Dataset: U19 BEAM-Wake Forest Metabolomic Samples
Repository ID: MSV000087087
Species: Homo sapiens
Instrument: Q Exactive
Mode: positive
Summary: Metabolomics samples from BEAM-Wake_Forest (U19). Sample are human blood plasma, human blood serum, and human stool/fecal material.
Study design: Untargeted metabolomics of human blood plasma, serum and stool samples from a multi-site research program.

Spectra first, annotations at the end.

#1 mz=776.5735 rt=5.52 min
89.0597;100 [C4H9O2+] 133.0862;54 [C6H13O3+] 57.0704;42 [C4H9+]
71.0858;35 [C5H11+] 85.1012;26 [C6H13+] 87.0441;15 [C4H7O2+]
177.1124;10 [C8H17O4+] 73.0651;9 [C4H9O+] 117.0911;8 [C6H13O2+]
90.0631;6 69.0701;5 [C5H9+] 111.1170;5 [C8H15+]
99.1170;4 [C7H15+] 131.0706;4 97.1013;3
91.8886;3 83.0857;3
#2 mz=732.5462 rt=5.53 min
89.0597;100 [C4H9O2+] 133.0862;50 [C6H13O3+] 57.0703;45 [C4H9+]
71.0858;32 [C5H11+] 85.1013;30 [C6H13+] 87.0441;11 [C4H7O2+]
177.1123;9 [C8H17O4+] 117.0912;8 [C6H13O2+] 73.0651;8 [C4H9O+]
69.0703;5 [C5H9+] 97.1012;5 [C7H13+] 131.0705;5 [C6H11O3+]
111.1170;4 [C8H15+] 90.0630;3 83.0857;3
#3 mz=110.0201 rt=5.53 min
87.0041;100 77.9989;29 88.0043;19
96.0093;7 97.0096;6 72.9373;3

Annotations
1 (776.5735): Ion C38H82NO14+, likely [M+NH4]+ of C38H78O14; structure open. Class: Organooxygen compounds.
Possible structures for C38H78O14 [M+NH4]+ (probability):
  CCCCCCCCCCCCOCCOCCOCCOCCOCCOCCOCCOCCOCCOCCOCCOCCOCCO (0.47)
  none of these (0.53)
2 (732.5462): Ion C36H78NO13+, likely [M+NH4]+ of C36H74O13; structure open. Class: Organooxygen compounds.
Possible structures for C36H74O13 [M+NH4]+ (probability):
  CCCCCCCCCCCCOCCOCCOCCOCCOCCOCCOCCOCCOCCOCCOCCOCCO (0.46)
  none of these (0.54)
3 (110.0201): No confident match or formula.
